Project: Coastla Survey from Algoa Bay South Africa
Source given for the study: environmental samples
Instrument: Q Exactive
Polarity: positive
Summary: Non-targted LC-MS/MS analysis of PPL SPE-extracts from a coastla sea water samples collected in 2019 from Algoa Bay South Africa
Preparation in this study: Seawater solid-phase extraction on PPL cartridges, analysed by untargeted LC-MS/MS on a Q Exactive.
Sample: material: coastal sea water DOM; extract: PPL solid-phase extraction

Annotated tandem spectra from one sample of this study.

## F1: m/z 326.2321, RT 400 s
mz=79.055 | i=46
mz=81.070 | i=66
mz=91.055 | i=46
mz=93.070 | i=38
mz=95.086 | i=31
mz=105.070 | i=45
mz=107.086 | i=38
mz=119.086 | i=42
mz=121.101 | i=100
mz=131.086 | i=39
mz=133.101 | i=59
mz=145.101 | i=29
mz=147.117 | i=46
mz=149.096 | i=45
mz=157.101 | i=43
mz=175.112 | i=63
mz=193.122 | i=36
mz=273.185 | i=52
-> C18H32NO4+; most likely C18H28O4 as [M+NH4]+. No structure assigned.
Peaks:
  79.055 C6H7+
  81.070 C6H9+
  91.055 C7H7+
  93.070 C7H9+
  95.086 C7H11+
  105.070 C8H9+
  107.086 C8H11+
  119.086 C9H11+
  131.086 C10H11+ (loss of C8H21NO4)
  133.101 C10H13+ (loss of C8H19NO4)
  145.101 C11H13+ (loss of C7H19NO4)
  147.117 C11H15+ (loss of C7H17NO4)
  149.096 C10H13O+ (loss of C8H19NO3)
  157.101 C12H13+ (loss of C6H19NO4)
  175.112 C12H15O+ (loss of C6H17NO3)
  193.122 C12H17O2+ (loss of C6H15NO2)
  273.185 C18H25O2+ (loss of 2 H2O + NH3)

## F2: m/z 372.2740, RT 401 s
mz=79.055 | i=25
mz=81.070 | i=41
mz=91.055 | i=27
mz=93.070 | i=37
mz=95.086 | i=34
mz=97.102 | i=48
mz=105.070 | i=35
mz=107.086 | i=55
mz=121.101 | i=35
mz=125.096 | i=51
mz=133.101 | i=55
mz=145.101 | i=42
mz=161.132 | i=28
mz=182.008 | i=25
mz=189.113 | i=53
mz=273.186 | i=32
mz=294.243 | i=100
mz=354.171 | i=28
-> The ion is C20H38NO5+.
Peaks:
  79.055 C6H7+
  81.070 C6H9+
  91.055 C7H7+
  93.070 C7H9+
  95.086 C7H11+
  97.102 C7H13+
  105.070 C8H9+
  107.086 C8H11+
  125.096 C8H13O+
  133.101 C10H13+
  145.101 C11H13+
  161.132 C12H17+
  273.186 C18H25O2+ (loss of C2H13NO3)
  294.243 C18H32NO2+ (loss of C2H6O3)

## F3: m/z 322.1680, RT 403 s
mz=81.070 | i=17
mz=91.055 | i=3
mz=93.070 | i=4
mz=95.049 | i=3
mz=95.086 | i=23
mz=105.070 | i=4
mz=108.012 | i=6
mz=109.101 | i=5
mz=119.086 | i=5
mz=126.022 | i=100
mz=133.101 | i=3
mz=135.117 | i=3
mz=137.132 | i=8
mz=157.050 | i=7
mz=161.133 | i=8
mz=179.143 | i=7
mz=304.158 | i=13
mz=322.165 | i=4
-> C14H28NO5S+; most likely C14H27NO5S as [M+H]+. No structure assigned. Class: Fatty Acyls.
Peaks:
  81.070 C6H9+
  95.086 C7H11+
  108.012 C2H6NO2S+
  109.101 C8H13+
  119.086 C9H11+
  126.022 C2H8NO3S+ (loss of C12H20O2)
  137.132 C10H17+ (loss of C4H11NO5S)
  157.050 C7H9O4+ (loss of C7H19NOS)
  161.133 C12H17+ (loss of C2H11NO5S)
  179.143 C12H19O+ (loss of C2H9NO4S)
  304.158 C14H26NO4S+ (loss of H2O)
  322.165 precursor
Candidates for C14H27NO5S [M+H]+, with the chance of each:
  CC(=O)CCCCCCCCCC(=O)NCCS(=O)(=O)O (in silico), p=0.17
  something else, p=0.83

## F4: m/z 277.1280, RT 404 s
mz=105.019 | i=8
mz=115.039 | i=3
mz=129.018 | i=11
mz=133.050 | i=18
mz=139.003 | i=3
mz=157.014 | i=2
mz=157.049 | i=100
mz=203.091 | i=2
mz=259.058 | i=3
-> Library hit: Triethyl citrate; C12H20O7; [M+H]+; CCOC(=O)CC(O)(CC(=O)OCC)C(=O)OCC. Regioisomers cannot be ruled out by MS2. Class: Carboxylic acids and derivatives.
Peaks:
  105.019 C3H5O4+ (loss of C9H16O3)
  115.039 C5H7O3+ (loss of C7H14O4)
  129.018 C5H5O4+ (loss of C7H16O3)
  133.050 C5H9O4+ (loss of C7H12O3)
  157.049 C7H9O4+ (loss of C5H12O3)
  203.091 C9H15O5+ (loss of C3H6O2)

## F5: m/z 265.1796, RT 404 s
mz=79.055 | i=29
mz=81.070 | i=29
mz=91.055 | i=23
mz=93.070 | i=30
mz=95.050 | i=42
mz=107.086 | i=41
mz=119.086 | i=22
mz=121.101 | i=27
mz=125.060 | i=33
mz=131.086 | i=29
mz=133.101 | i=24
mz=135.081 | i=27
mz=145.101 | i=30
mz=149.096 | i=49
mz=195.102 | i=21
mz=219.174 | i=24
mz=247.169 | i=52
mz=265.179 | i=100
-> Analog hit: FA 18:3;O2 | [M+H-H2O]+ | delta -28.0313 | -C2H4. That gives C16H25O3+. The link is tentative.
Peaks:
  79.055 C6H7+ (loss of C10H18O3)
  81.070 C6H9+ (loss of C10H16O3)
  91.055 C7H7+ (loss of C9H18O3)
  93.070 C7H9+ (loss of C9H16O3)
  95.050 C6H7O+ (loss of C10H18O2)
  107.086 C8H11+ (loss of C8H14O3)
  119.086 C9H11+ (loss of C7H14O3)
  125.060 C7H9O2+ (loss of C9H16O)
  131.086 C10H11+ (loss of C6H14O3)
  133.101 C10H13+ (loss of C6H12O3)
  135.081 C9H11O+ (loss of C7H14O2)
  145.101 C11H13+ (loss of C5H12O3)
  149.096 C10H13O+ (loss of C6H12O2)
  195.102 C11H15O3+ (loss of C5H10)
  247.169 C16H23O2+ (loss of H2O)
  265.179 precursor

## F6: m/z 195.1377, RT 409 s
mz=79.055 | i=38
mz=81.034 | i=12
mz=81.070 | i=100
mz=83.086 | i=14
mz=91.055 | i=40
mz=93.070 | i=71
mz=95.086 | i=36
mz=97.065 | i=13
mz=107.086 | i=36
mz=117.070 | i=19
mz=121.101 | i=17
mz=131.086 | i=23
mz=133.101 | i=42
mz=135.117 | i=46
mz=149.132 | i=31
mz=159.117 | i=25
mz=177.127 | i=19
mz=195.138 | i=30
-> The ion is C12H19O2+.
Peaks:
  79.055 C6H7+ (loss of C6H12O2)
  81.034 C5H5O+ (loss of C7H14O)
  81.070 C6H9+ (loss of C6H10O2)
  83.086 C6H11+ (loss of C6H8O2)
  91.055 C7H7+ (loss of C5H12O2)
  93.070 C7H9+ (loss of C5H10O2)
  95.086 C7H11+ (loss of C5H8O2)
  97.065 C6H9O+ (loss of C6H10O)
  107.086 C8H11+ (loss of C4H8O2)
  117.070 C9H9+ (loss of C3H10O2)
  131.086 C10H11+ (loss of C2H8O2)
  133.101 C10H13+ (loss of C2H6O2)
  135.117 C10H15+ (loss of C2H4O2)
  149.132 C11H17+ (loss of CH2O2)
  159.117 C12H15+ (loss of 2 H2O)
  177.127 C12H17O+ (loss of H2O)
  195.138 precursor

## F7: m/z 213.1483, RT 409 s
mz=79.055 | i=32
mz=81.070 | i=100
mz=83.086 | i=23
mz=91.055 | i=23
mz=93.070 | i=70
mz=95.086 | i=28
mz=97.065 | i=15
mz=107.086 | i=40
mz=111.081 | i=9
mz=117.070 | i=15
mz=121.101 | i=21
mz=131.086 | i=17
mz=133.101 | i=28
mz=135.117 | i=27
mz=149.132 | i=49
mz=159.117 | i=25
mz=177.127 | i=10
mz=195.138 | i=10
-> The ion is C12H21O3+.
Peaks:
  79.055 C6H7+ (loss of C6H14O3)
  81.070 C6H9+ (loss of C6H12O3)
  83.086 C6H11+ (loss of C6H10O3)
  91.055 C7H7+ (loss of C5H14O3)
  93.070 C7H9+ (loss of C5H12O3)
  95.086 C7H11+ (loss of C5H10O3)
  97.065 C6H9O+ (loss of C6H12O2)
  107.086 C8H11+ (loss of C4H10O3)
  111.081 C7H11O+ (loss of C5H10O2)
  117.070 C9H9+ (loss of C3H12O3)
  131.086 C10H11+ (loss of C2H10O3)
  133.101 C10H13+ (loss of C2H8O3)
  135.117 C10H15+ (loss of C2H6O3)
  149.132 C11H17+ (loss of CH2O2 + H2O)
  159.117 C12H15+ (loss of 3 H2O)
  177.127 C12H17O+ (loss of 2 H2O)
  195.138 C12H19O2+ (loss of H2O)

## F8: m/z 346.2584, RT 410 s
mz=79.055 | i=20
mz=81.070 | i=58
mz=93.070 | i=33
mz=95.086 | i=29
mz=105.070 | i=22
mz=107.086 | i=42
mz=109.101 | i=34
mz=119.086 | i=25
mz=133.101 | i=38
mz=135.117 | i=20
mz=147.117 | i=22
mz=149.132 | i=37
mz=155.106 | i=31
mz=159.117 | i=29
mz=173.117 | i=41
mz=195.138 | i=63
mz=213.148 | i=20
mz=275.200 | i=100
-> C18H36NO5+; most likely C18H32O5 as [M+NH4]+. No structure assigned. Class: Fatty Acyls.
Peaks:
  79.055 C6H7+
  81.070 C6H9+
  93.070 C7H9+
  95.086 C7H11+
  105.070 C8H9+
  107.086 C8H11+
  109.101 C8H13+
  119.086 C9H11+
  133.101 C10H13+
  135.117 C10H15+
  147.117 C11H15+ (loss of C7H21NO5)
  149.132 C11H17+ (loss of C7H19NO5)
  155.106 C9H15O2+ (loss of C9H21NO3)
  159.117 C12H15+ (loss of C6H21NO5)
  173.117 C9H17O3+ (loss of C9H19NO2)
  213.148 C12H21O3+ (loss of C6H15NO2)
  275.200 C18H27O2+ (loss of H9NO3)

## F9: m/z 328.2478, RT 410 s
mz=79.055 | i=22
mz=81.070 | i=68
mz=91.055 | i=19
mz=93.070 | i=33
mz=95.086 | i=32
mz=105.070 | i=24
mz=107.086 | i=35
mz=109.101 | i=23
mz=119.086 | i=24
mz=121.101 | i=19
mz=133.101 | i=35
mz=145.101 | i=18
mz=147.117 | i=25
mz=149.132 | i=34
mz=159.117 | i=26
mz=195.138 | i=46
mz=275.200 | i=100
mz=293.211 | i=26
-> The ion is C18H34NO4+.
Peaks:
  79.055 C6H7+
  81.070 C6H9+
  91.055 C7H7+
  93.070 C7H9+
  95.086 C7H11+
  105.070 C8H9+
  107.086 C8H11+
  109.101 C8H13+
  119.086 C9H11+
  133.101 C10H13+ (loss of C8H21NO4)
  145.101 C11H13+ (loss of C7H21NO4)
  147.117 C11H15+ (loss of C7H19NO4)
  149.132 C11H17+ (loss of C7H17NO4)
  159.117 C12H15+ (loss of C6H19NO4)
  195.138 C12H19O2+ (loss of C6H15NO2)
  275.200 C18H27O2+ (loss of 2 H2O + NH3)
  293.211 C18H29O3+ (loss of H2O + NH3)

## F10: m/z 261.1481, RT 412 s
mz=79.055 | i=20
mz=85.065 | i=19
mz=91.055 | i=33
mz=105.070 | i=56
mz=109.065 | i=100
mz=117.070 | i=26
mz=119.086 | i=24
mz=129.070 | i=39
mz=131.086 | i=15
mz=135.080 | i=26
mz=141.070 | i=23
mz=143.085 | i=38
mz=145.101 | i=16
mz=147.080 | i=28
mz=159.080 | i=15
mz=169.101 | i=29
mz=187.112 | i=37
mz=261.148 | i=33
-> The ion is C16H21O3+.
Peaks:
  79.055 C6H7+ (loss of C10H14O3)
  85.065 C5H9O+ (loss of C11H12O2)
  91.055 C7H7+ (loss of C9H14O3)
  105.070 C8H9+ (loss of C8H12O3)
  109.065 C7H9O+ (loss of C9H12O2)
  117.070 C9H9+ (loss of C7H12O3)
  119.086 C9H11+ (loss of C7H10O3)
  129.070 C10H9+ (loss of C6H12O3)
  131.086 C10H11+ (loss of C6H10O3)
  135.080 C9H11O+ (loss of C7H10O2)
  141.070 C11H9+ (loss of C5H12O3)
  143.085 C11H11+ (loss of C5H10O3)
  145.101 C11H13+ (loss of C5H8O3)
  147.080 C10H11O+ (loss of C6H10O2)
  159.080 C11H11O+ (loss of C5H10O2)
  169.101 C13H13+ (loss of C3H8O3)
  187.112 C13H15O+ (loss of C3H6O2)
  261.148 precursor

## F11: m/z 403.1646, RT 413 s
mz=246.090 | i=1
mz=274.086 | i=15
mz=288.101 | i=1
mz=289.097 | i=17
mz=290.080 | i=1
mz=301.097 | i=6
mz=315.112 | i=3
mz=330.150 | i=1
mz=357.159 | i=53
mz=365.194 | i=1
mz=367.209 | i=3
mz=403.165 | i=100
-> Ion formula probably C24H23N2O4+.
Peaks:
  274.086 C18H12NO2+ (loss of C6H11NO2)
  289.097 C18H13N2O2+ (loss of C6H10O2)
  301.097 C19H13N2O2+ (loss of C5H10O2)
  315.112 C20H15N2O2+ (loss of C4H8O2)
  357.159 C23H21N2O2+ (loss of CH2O2)
  403.165 precursor

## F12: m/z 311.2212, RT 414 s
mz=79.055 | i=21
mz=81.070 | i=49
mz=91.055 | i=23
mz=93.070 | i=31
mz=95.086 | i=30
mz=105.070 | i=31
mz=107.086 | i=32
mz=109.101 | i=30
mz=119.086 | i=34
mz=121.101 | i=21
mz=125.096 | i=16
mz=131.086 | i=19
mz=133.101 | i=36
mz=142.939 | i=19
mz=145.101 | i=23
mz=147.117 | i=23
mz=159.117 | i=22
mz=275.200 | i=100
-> The ion is C18H31O4+. Class: Fatty Acyls.
Peaks:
  79.055 C6H7+
  81.070 C6H9+
  91.055 C7H7+
  93.070 C7H9+
  95.086 C7H11+
  105.070 C8H9+
  107.086 C8H11+
  109.101 C8H13+
  119.086 C9H11+ (loss of C9H20O4)
  125.096 C8H13O+ (loss of C10H18O3)
  131.086 C10H11+ (loss of C8H20O4)
  133.101 C10H13+ (loss of C8H18O4)
  145.101 C11H13+ (loss of C7H18O4)
  147.117 C11H15+ (loss of C7H16O4)
  159.117 C12H15+ (loss of C6H16O4)
  275.200 C18H27O2+ (loss of 2 H2O)

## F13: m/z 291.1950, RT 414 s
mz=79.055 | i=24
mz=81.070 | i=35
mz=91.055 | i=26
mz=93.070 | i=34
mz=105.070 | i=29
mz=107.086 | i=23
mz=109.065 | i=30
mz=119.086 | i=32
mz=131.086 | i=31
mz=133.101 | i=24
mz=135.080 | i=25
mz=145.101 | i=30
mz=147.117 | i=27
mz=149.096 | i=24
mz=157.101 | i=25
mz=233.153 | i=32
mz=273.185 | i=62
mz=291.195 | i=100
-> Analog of 8-[3-oxo-2-[(E)-pent-2-enyl]cyclopenten-1-yl]octanoic acid (CCC=CCC1=C(CCCCCCCC(=O)O)CCC1=O); mass difference -2.0157, -H2. Likely C18H26O3, observed as [M+H]+. Likely change: two fewer hydrogens (one more ring or double bond). Treat the relationship as a lead only.
Peaks:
  79.055 C6H7+
  81.070 C6H9+
  91.055 C7H7+
  93.070 C7H9+ (loss of C11H18O3)
  105.070 C8H9+ (loss of C10H18O3)
  107.086 C8H11+ (loss of C10H16O3)
  109.065 C7H9O+ (loss of C11H18O2)
  119.086 C9H11+ (loss of C9H16O3)
  131.086 C10H11+ (loss of C8H16O3)
  133.101 C10H13+ (loss of C8H14O3)
  135.080 C9H11O+ (loss of C9H16O2)
  145.101 C11H13+ (loss of C7H14O3)
  147.117 C11H15+ (loss of C7H12O3)
  149.096 C10H13O+ (loss of C8H14O2)
  157.101 C12H13+ (loss of C6H14O3)
  233.153 C15H21O2+ (loss of C3H6O)
  273.185 C18H25O2+ (loss of H2O)
  291.195 precursor

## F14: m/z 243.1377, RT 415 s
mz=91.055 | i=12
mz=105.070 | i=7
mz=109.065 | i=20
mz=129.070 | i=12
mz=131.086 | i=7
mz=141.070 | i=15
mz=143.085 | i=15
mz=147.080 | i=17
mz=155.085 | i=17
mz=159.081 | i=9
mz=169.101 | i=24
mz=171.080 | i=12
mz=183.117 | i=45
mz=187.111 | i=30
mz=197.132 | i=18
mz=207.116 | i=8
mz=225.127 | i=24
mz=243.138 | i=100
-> The ion is C16H19O2+.
Peaks:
  91.055 C7H7+ (loss of C9H12O2)
  105.070 C8H9+ (loss of C8H10O2)
  109.065 C7H9O+ (loss of C9H10O)
  129.070 C10H9+ (loss of C6H10O2)
  131.086 C10H11+ (loss of C6H8O2)
  141.070 C11H9+ (loss of C5H10O2)
  143.085 C11H11+ (loss of C5H8O2)
  147.080 C10H11O+ (loss of C6H8O)
  155.085 C12H11+ (loss of C4H8O2)
  159.081 C11H11O+ (loss of C5H8O)
  169.101 C13H13+ (loss of C3H6O2)
  171.080 C12H11O+ (loss of C4H8O)
  183.117 C14H15+ (loss of C2H4O2)
  187.111 C13H15O+ (loss of C3H4O)
  197.132 C15H17+ (loss of CH2O2)
  207.116 C16H15+ (loss of 2 H2O)
  225.127 C16H17O+ (loss of H2O)
  243.138 precursor

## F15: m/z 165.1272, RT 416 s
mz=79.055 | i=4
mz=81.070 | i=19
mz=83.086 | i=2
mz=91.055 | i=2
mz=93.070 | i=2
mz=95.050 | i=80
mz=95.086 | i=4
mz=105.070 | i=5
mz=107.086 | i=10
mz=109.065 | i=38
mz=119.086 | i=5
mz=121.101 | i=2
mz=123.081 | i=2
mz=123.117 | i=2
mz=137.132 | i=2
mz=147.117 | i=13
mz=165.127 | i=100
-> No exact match. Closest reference: Cashmeran, CC1C(C)(C)C2=C(C(=O)CCC2)C1(C)C ([M+H]+ 207.1743), shifted by -42.0470 (-C3H6). Ion C11H17O+, neutral C11H16O. The formula is firmer than the structure.
Peaks:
  79.055 C6H7+ (loss of C5H10O)
  81.070 C6H9+ (loss of C5H8O)
  91.055 C7H7+ (loss of C4H10O)
  93.070 C7H9+ (loss of C4H8O)
  95.050 C6H7O+ (loss of C5H10)
  95.086 C7H11+ (loss of C4H6O)
  105.070 C8H9+ (loss of C3H8O)
  107.086 C8H11+ (loss of C3H6O)
  109.065 C7H9O+ (loss of C4H8)
  119.086 C9H11+ (loss of C2H6O)
  123.081 C8H11O+ (loss of C3H6)
  147.117 C11H15+ (loss of H2O)
  165.127 precursor

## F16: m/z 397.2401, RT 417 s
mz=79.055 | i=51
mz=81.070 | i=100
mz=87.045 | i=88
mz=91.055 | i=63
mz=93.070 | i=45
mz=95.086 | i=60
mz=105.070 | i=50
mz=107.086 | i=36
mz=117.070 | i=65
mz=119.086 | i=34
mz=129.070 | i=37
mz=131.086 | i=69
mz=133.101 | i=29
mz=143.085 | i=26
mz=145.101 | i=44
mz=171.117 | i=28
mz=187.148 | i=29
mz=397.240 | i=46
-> Level 4: C22H37O4S+.
Peaks:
  79.055 C6H7+
  81.070 C6H9+
  87.045 C4H7O2+
  91.055 C7H7+
  93.070 C7H9+
  95.086 C7H11+
  105.070 C8H9+
  107.086 C8H11+
  117.070 C9H9+
  119.086 C9H11+
  129.070 C10H9+
  131.086 C10H11+
  133.101 C10H13+
  143.085 C11H11+
  145.101 C11H13+
  171.117 C13H15+
  187.148 C14H19+
  397.240 precursor

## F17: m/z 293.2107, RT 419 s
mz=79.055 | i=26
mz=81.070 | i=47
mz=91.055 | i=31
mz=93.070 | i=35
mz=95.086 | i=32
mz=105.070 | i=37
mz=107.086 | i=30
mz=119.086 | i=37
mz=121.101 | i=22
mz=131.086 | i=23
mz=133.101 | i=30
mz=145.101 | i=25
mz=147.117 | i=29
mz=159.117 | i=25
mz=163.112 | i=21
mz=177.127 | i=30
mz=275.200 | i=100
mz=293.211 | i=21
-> The ion is C18H29O3+.
Peaks:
  79.055 C6H7+
  81.070 C6H9+
  91.055 C7H7+
  93.070 C7H9+
  95.086 C7H11+ (loss of C11H18O3)
  105.070 C8H9+ (loss of C10H20O3)
  107.086 C8H11+ (loss of C10H18O3)
  119.086 C9H11+ (loss of C9H18O3)
  131.086 C10H11+ (loss of C8H18O3)
  133.101 C10H13+ (loss of C8H16O3)
  145.101 C11H13+ (loss of C7H16O3)
  147.117 C11H15+ (loss of C7H14O3)
  159.117 C12H15+ (loss of C6H14O3)
  163.112 C11H15O+ (loss of C7H14O2)
  177.127 C12H17O+ (loss of C6H12O2)
  275.200 C18H27O2+ (loss of H2O)
  293.211 precursor

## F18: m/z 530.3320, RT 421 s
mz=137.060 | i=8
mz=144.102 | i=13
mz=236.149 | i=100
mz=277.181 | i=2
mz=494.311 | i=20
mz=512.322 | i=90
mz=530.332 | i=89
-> Ion formula probably C27H48NO9+.
Peaks:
  137.060 C8H9O2+
  144.102 C7H14NO2+
  236.149 C10H22NO5+
  494.311 C27H44NO7+ (loss of 2 H2O)
  512.322 C27H46NO8+ (loss of H2O)
  530.332 precursor

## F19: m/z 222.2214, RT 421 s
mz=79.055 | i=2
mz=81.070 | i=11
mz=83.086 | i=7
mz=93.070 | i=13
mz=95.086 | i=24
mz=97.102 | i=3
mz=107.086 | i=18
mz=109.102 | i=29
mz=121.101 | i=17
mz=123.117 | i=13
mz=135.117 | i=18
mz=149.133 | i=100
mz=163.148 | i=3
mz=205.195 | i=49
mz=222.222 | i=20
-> The ion is C15H28N+.
Peaks:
  81.070 C6H9+ (loss of C9H19N)
  83.086 C6H11+ (loss of C9H17N)
  93.070 C7H9+ (loss of C8H19N)
  95.086 C7H11+ (loss of C8H17N)
  107.086 C8H11+ (loss of C7H17N)
  109.102 C8H13+ (loss of C7H15N)
  123.117 C9H15+ (loss of C6H13N)
  135.117 C10H15+ (loss of C5H13N)
  149.133 C11H17+ (loss of C4H11N)
  205.195 C15H25+ (loss of NH3)
  222.222 precursor

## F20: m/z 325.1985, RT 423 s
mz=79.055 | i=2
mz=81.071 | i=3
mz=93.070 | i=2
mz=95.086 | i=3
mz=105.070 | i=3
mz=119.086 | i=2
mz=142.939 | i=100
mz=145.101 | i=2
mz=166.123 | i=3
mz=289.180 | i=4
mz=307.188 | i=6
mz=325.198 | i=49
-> Not annotated.

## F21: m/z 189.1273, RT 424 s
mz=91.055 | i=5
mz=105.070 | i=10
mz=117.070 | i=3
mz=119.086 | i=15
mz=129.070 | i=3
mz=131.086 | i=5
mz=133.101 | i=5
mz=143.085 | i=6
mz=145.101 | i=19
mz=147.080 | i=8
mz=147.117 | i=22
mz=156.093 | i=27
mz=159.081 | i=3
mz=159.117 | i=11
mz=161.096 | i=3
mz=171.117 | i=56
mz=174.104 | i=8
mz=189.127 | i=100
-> The ion is C13H17O+.
Peaks:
  91.055 C7H7+ (loss of C6H10O)
  105.070 C8H9+ (loss of C5H8O)
  117.070 C9H9+ (loss of C4H8O)
  119.086 C9H11+ (loss of C4H6O)
  129.070 C10H9+ (loss of C3H8O)
  131.086 C10H11+ (loss of C3H6O)
  133.101 C10H13+ (loss of C3H4O)
  143.085 C11H11+ (loss of C2H6O)
  145.101 C11H13+ (loss of C2H4O)
  147.080 C10H11O+ (loss of C3H6)
  147.117 C11H15+ (loss of C2H2O)
  156.093 C12H12+•
  159.081 C11H11O+ (loss of C2H6)
  159.117 C12H15+ (loss of CH2O)
  161.096 C11H13O+ (loss of C2H4)
  171.117 C13H15+ (loss of H2O)
  174.104 C12H14O+•
  189.127 precursor

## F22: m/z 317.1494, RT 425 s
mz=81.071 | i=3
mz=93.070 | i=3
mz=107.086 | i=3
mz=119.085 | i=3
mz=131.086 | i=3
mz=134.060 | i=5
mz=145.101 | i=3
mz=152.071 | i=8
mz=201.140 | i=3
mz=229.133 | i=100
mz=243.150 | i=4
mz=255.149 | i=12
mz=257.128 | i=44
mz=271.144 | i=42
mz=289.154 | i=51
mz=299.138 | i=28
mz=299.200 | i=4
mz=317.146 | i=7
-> C17H21N2O4+; most likely C17H20N2O4 as [M+H]+. No structure assigned. Class: Tetrapyrroles and derivatives.
Peaks:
  134.060 C8H8NO+ (loss of C9H13NO3)
  152.071 C8H10NO2+ (loss of C9H11NO2)
  229.133 C14H17N2O+ (loss of C3H4O3)
  243.150 C15H19N2O+ (loss of C2H2O3)
  255.149 C16H19N2O+ (loss of CH2O3)
  257.128 C15H17N2O2+ (loss of C2H4O2)
  271.144 C16H19N2O2+ (loss of CH2O2)
  289.154 C16H21N2O3+ (loss of CO)
  299.138 C17H19N2O3+ (loss of H2O)
Candidates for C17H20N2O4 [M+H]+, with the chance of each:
  CCC1=C(C)C(=O)NC1=Cc1[nH]c(C=O)c(CCC(=O)O)c1C (in silico), p=0.11
  CCC1=C(C)C(=Cc2[nH]c(C=O)c(CCC(=O)O)c2C)NC1=O (in silico), p=0.05
  something else, p=0.84

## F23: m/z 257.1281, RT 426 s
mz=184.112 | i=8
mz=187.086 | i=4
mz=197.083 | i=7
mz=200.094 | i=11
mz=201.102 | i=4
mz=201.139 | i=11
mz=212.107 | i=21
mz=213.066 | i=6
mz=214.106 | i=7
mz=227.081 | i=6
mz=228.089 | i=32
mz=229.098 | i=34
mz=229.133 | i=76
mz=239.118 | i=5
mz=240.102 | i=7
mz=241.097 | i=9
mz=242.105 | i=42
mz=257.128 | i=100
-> The ion is C15H17N2O2+. May be an in-source fragment. Possibly an in-source product of F22.
Peaks:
  184.112 C13H14N+ (loss of C2H3NO2)
  187.086 C11H11N2O+ (loss of C4H6O)
  200.094 C12H12N2O+•
  201.102 C12H13N2O+ (loss of C3H4O)
  201.139 C13H17N2+ (loss of C2O2)
  212.107 C14H14NO+ (loss of CH3NO)
  213.066 C12H9N2O2+ (loss of C3H8)
  227.081 C13H11N2O2+ (loss of C2H6)
  228.089 C13H12N2O2+•
  229.098 C13H13N2O2+ (loss of C2H4)
  229.133 C14H17N2O+ (loss of CO)
  239.118 C15H15N2O+ (loss of H2O)
  240.102 C15H14NO2+ (loss of NH3)
  241.097 C14H13N2O2+ (loss of CH4)
  242.105 C14H14N2O2+•
  257.128 precursor

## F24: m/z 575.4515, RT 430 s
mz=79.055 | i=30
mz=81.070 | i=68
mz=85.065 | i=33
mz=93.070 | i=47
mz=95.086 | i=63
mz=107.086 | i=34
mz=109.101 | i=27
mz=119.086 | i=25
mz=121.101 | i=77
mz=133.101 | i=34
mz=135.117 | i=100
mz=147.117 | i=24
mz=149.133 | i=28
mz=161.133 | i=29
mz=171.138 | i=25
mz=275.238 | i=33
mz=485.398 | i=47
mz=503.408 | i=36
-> C32H63O8+; most likely C32H62O8 as [M+H]+. No structure assigned.
Peaks:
  79.055 C6H7+
  81.070 C6H9+
  85.065 C5H9O+
  93.070 C7H9+
  95.086 C7H11+
  107.086 C8H11+
  109.101 C8H13+
  119.086 C9H11+
  133.101 C10H13+
  135.117 C10H15+
  147.117 C11H15+
  149.133 C11H17+
  161.133 C12H17+
  171.138 C10H19O2+
  275.238 C19H31O+
  485.398 C32H53O3+ (loss of H10O5)

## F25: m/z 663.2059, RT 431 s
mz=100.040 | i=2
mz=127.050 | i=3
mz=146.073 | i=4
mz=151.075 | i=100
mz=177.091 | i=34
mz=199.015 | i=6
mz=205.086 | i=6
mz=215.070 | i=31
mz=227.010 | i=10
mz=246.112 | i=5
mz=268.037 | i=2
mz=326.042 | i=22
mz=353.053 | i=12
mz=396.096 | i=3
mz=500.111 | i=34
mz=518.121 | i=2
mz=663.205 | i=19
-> No annotation.

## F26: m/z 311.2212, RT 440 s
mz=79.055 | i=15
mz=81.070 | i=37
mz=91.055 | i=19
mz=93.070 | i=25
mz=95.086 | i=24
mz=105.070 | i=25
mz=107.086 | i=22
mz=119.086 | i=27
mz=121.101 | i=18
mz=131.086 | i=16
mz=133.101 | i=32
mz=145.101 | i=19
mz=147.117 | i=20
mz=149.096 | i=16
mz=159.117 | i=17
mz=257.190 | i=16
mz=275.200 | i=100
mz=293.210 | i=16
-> The ion is C18H31O4+. Class: Fatty Acyls.
Peaks:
  79.055 C6H7+
  81.070 C6H9+
  91.055 C7H7+
  93.070 C7H9+
  95.086 C7H11+
  105.070 C8H9+
  107.086 C8H11+
  119.086 C9H11+ (loss of C9H20O4)
  131.086 C10H11+ (loss of C8H20O4)
  133.101 C10H13+ (loss of C8H18O4)
  145.101 C11H13+ (loss of C7H18O4)
  147.117 C11H15+ (loss of C7H16O4)
  149.096 C10H13O+ (loss of C8H18O3)
  159.117 C12H15+ (loss of C6H16O4)
  257.190 C18H25O+ (loss of 3 H2O)
  275.200 C18H27O2+ (loss of 2 H2O)

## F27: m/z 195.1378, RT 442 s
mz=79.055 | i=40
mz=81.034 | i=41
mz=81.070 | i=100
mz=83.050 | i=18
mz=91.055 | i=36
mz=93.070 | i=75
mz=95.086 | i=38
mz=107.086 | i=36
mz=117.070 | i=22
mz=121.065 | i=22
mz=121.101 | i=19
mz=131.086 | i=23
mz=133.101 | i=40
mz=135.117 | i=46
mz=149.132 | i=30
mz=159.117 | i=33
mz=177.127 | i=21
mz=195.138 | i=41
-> The ion is C12H19O2+.
Peaks:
  79.055 C6H7+ (loss of C6H12O2)
  81.034 C5H5O+ (loss of C7H14O)
  81.070 C6H9+ (loss of C6H10O2)
  83.050 C5H7O+ (loss of C7H12O)
  91.055 C7H7+ (loss of C5H12O2)
  93.070 C7H9+ (loss of C5H10O2)
  95.086 C7H11+ (loss of C5H8O2)
  107.086 C8H11+ (loss of C4H8O2)
  117.070 C9H9+ (loss of C3H10O2)
  121.065 C8H9O+ (loss of C4H10O)
  131.086 C10H11+ (loss of C2H8O2)
  133.101 C10H13+ (loss of C2H6O2)
  135.117 C10H15+ (loss of C2H4O2)
  149.132 C11H17+ (loss of CH2O2)
  159.117 C12H15+ (loss of 2 H2O)
  177.127 C12H17O+ (loss of H2O)
  195.138 precursor

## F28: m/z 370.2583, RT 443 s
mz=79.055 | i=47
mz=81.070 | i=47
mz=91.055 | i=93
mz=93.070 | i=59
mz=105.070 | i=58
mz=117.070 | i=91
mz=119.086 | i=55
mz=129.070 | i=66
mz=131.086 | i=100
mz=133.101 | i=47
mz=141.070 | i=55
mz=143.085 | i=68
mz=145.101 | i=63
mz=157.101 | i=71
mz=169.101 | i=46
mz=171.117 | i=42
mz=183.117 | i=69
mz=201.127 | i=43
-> The ion is C20H36NO5+.
Peaks:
  79.055 C6H7+
  81.070 C6H9+
  91.055 C7H7+
  93.070 C7H9+
  105.070 C8H9+
  117.070 C9H9+
  119.086 C9H11+
  129.070 C10H9+
  131.086 C10H11+
  133.101 C10H13+
  141.070 C11H9+
  143.085 C11H11+
  145.101 C11H13+
  157.101 C12H13+
  169.101 C13H13+
  171.117 C13H15+ (loss of C7H21NO5)
  183.117 C14H15+ (loss of C6H21NO5)
  201.127 C14H17O+ (loss of C6H19NO4)

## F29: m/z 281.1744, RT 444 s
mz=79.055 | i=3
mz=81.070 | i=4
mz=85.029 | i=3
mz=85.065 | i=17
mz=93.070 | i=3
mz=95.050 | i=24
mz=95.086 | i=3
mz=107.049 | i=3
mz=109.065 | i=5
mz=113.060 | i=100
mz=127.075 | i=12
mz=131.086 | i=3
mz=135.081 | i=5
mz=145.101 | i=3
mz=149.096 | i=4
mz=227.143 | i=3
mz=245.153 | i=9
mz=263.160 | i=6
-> The ion is C16H25O4+.
Peaks:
  81.070 C6H9+
  85.065 C5H9O+ (loss of C11H16O3)
  95.050 C6H7O+ (loss of C10H18O3)
  109.065 C7H9O+ (loss of C9H16O3)
  113.060 C6H9O2+ (loss of C10H16O2)
  127.075 C7H11O2+ (loss of C9H14O2)
  135.081 C9H11O+ (loss of C7H14O3)
  245.153 C16H21O2+ (loss of 2 H2O)
